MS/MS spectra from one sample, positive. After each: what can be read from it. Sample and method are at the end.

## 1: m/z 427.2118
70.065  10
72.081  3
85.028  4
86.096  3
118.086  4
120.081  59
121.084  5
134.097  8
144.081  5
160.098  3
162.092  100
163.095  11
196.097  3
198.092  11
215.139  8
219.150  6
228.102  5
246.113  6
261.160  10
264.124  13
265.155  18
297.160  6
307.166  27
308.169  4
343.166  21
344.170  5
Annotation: Fragment formulas: 343.166 C19H23N2O4+, 307.166 C16H23N2O4+, 162.092 C10H12NO+, 120.081 C8H10N+. C20H31N2O8+; most likely C20H30N2O8 as [M+H]+. No structure assigned. Class: Carboxylic acids and derivatives. Confidence 0.97. It comes off at 967 s.

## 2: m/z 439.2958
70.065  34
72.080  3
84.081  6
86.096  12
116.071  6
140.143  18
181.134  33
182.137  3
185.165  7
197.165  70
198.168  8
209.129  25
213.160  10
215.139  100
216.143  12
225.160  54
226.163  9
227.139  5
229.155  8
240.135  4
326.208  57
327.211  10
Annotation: Main product ions: 215.139 C10H19N2O3+, 197.165 C11H21N2O+. C22H39N4O5+; most likely C22H38N4O5 as [M+H]+. No structure assigned. Class: Carboxylic acids and derivatives. Confidence 0.92. It comes off at 972 s.

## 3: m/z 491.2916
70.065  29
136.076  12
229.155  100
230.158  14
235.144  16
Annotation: Fragments: 235.144 C13H19N2O2+, 229.155 C11H21N2O3+, 136.076 C8H10NO+, 70.065 C4H8N+. Composition C25H39N4O6+; not identified further. Class: Carboxylic acids and derivatives. Confidence 1.00. It comes off at 883 s.

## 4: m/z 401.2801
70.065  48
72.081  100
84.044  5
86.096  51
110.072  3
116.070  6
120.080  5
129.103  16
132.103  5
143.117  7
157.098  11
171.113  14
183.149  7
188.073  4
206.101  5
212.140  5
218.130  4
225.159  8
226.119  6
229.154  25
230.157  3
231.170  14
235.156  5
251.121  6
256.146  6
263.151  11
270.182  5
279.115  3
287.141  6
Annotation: Main product ions: 229.154 C11H21N2O3+, 171.113 C8H15N2O2+, 129.103 C6H13N2O+, 86.096 C5H12N+, 72.081 C4H10N+, 70.065 C4H8N+. C19H37N4O5+; most likely C19H36N4O5 as [M+H]+. No structure assigned. Confidence 0.94. It comes off at 921 s.

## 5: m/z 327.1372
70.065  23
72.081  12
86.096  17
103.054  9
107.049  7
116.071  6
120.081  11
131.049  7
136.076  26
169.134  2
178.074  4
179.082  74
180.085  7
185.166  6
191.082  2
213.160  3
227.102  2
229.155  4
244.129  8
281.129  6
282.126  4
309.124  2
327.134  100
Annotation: Peaks explained: 179.082 C9H11N2O2+, 136.076 C8H10NO+. C18H19N2O4+; most likely C18H18N2O4 as [M+H]+. No structure assigned. Confidence 0.89. It comes off at 914 s.

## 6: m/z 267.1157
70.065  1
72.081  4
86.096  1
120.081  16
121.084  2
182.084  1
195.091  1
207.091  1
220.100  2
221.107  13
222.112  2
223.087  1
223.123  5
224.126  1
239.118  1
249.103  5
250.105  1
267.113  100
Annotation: Main product ions: 249.103 C16H13N2O+, 221.107 C15H13N2+, 120.081 C8H10N+. C16H15N2O2+; most likely C16H14N2O2 as [M+H]+. No structure assigned. Confidence 0.99. It comes off at 927 s.

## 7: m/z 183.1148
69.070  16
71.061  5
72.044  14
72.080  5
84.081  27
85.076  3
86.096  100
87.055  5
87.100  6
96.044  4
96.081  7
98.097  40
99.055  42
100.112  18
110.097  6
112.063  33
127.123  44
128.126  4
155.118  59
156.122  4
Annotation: Main product ions: 155.118 C8H15N2O+, 86.096 C5H12N+. Composition C9H15N2O2+; not identified further. Class: Carboxylic acids and derivatives. Confidence 0.97. It comes off at 931 s.
Possible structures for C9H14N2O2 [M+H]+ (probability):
  Cyclo(dehydroala-Leu), C=C1NC(=O)C(CC(C)C)NC1=O: 22%
  Cyclo-(dehydroAla-Ile), C=C1NC(=O)C(C(C)CC)NC1=O: 4%
  not listed: 74%

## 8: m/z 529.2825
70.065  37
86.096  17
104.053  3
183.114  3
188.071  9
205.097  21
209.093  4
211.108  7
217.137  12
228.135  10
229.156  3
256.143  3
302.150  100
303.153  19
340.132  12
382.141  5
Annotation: Assigned ions: 302.150 C16H20N3O3+, 228.135 C10H18N3O3+, 205.097 C11H13N2O2+, 188.071 C11H10NO2+, 86.096 C5H12N+, 70.065 C4H8N+. C26H37N6O6+; most likely C26H36N6O6 as [M+H]+. No structure assigned. Confidence 0.94. It comes off at 926 s.

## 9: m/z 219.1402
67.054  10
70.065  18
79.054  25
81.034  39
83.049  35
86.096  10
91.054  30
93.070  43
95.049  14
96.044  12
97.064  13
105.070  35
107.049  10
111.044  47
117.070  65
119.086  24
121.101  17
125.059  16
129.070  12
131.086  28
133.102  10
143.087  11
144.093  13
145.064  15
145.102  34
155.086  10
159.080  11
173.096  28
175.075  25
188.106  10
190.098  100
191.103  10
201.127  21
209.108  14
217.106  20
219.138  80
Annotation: Peaks explained: 117.070 C9H9+, 111.044 C6H7O2+, 93.070 C7H9+, 81.034 C5H5O+. The ion is best explained as C14H19O2+. It comes off at 976 s.

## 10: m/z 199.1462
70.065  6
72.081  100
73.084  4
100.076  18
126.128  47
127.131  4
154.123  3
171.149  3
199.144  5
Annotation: Composition C10H19N2O2+; not identified further. Confidence 1.00. It comes off at 913 s.

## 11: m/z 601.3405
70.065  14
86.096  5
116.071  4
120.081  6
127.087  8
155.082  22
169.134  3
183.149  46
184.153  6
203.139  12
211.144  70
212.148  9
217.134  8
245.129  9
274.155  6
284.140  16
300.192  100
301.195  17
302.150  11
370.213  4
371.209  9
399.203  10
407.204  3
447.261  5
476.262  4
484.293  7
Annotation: Peaks explained: 300.192 C14H26N3O4+, 211.144 C11H19N2O2+. C30H45N6O7+; most likely C30H44N6O7 as [M+H]+. No structure assigned. Class: Polypeptides. Confidence 0.96. It comes off at 971 s.
Possible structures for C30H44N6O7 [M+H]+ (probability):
  CC(C)CC(NC(=O)C1CCCN1C(=O)C(Cc1ccccc1)NC(=O)C1CCCN1C(=O)CN)C(=O)NC(C)C(=O)O (in silico): 8%
  CCC(C)C(NC(=O)C1CCCN1C(=O)C(Cc1ccccc1)NC(=O)C1CCCN1C(=O)CN)C(=O)NC(C)C(=O)O (in silico): 4%
  not listed: 88%

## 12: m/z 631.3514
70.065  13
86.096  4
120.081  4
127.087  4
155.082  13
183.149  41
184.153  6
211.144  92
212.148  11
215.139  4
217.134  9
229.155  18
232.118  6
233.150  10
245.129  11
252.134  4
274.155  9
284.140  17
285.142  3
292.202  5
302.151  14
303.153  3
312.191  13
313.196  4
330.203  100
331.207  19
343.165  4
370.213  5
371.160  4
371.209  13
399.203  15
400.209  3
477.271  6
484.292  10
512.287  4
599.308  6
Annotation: C31H47N6O8+; most likely C31H46N6O8 as [M+H]+. No structure assigned. Class: Polypeptides. Confidence 0.94. It comes off at 921 s.

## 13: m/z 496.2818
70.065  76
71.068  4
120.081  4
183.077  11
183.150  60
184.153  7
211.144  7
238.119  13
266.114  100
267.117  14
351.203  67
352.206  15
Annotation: Assigned ions: 351.203 C17H27N4O4+, 266.114 C12H16N3O4+, 183.150 C10H19N2O+, 70.065 C4H8N+. C23H38N5O7+; most likely C23H37N5O7 as [M+H]+. No structure assigned. Confidence 0.92. It comes off at 941 s.
Possible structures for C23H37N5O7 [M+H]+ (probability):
  CCC(C)C(NC(=O)C1CCCN1C(=O)CNC(=O)C1CCC(=O)N1)C(=O)NC(C(=O)O)C(C)C (in silico): 8%
  CC(C)CC(NC(=O)C1CCCN1C(=O)CNC(=O)C1CCC(=O)N1)C(=O)NC(C(=O)O)C(C)C (in silico): 6%
  not listed: 86%

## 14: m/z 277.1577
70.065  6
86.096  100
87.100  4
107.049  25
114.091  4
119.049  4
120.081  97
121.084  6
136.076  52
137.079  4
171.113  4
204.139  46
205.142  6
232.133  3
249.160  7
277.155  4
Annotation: Assigned ions: 120.081 C8H10N+, 86.096 C5H12N+. Composition C15H21N2O3+; not identified further. Class: Carboxylic acids and derivatives. Confidence 1.00. It comes off at 935 s.

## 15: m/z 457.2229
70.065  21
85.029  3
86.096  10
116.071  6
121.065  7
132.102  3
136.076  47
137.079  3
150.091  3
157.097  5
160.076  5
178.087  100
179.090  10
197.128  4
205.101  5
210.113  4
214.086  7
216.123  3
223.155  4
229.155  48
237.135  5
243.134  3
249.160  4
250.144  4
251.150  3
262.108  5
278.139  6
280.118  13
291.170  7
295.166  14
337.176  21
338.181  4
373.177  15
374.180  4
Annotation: C21H33N2O9+; most likely C21H32N2O9 as [M+H]+. No structure assigned. Confidence 0.93. It comes off at 875 s.

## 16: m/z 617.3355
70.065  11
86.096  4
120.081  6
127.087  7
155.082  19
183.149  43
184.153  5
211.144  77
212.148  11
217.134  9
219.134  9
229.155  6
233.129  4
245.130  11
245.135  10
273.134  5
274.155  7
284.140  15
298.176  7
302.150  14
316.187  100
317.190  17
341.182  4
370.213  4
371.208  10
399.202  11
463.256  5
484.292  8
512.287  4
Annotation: Peaks explained: 316.187 C14H26N3O5+, 211.144 C11H19N2O2+. C30H45N6O8+; most likely C30H44N6O8 as [M+H]+. No structure assigned. Class: Polypeptides. Confidence 0.96. It comes off at 911 s.
Possible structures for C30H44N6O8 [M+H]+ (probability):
  CC(C)CC(NC(=O)C1CCCN1C(=O)C(Cc1ccccc1)NC(=O)C1CCCN1C(=O)CN)C(=O)NC(CO)C(=O)O (in silico): 8%
  CCC(C)C(NC(=O)C1CCCN1C(=O)C(Cc1ccccc1)NC(=O)C1CCCN1C(=O)CN)C(=O)NC(CO)C(=O)O (in silico): 8%
  not listed: 84%

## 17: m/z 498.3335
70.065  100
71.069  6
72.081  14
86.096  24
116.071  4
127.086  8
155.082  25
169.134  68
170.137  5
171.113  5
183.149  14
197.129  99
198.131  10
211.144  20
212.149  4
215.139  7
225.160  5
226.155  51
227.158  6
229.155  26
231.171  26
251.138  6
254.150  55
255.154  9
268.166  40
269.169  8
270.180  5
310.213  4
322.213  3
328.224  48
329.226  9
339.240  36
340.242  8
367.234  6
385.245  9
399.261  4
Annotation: Fragment formulas: 328.224 C16H30N3O4+, 254.150 C12H20N3O3+, 226.155 C11H20N3O2+, 197.129 C10H17N2O2+, 169.134 C9H17N2O+, 70.065 C4H8N+. C24H44N5O6+; most likely C24H43N5O6 as [M+H]+. No structure assigned. Class: Polypeptides. Confidence 0.96. It comes off at 964 s.

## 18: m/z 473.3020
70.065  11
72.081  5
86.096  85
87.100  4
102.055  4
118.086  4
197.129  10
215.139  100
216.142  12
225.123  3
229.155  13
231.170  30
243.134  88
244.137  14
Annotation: Fragment formulas: 243.134 C11H19N2O4+, 231.170 C11H23N2O3+, 229.155 C11H21N2O3+, 215.139 C10H19N2O3+, 86.096 C5H12N+, 70.065 C4H8N+. Composition C22H41N4O7+; not identified further. Confidence 0.94. It comes off at 917 s.

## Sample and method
Acquired on: maXis
Study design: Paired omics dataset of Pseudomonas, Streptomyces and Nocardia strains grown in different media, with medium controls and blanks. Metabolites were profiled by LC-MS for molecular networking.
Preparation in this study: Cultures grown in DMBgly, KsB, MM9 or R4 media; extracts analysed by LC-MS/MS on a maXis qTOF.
Run type: medium control
Medium: MM9
Data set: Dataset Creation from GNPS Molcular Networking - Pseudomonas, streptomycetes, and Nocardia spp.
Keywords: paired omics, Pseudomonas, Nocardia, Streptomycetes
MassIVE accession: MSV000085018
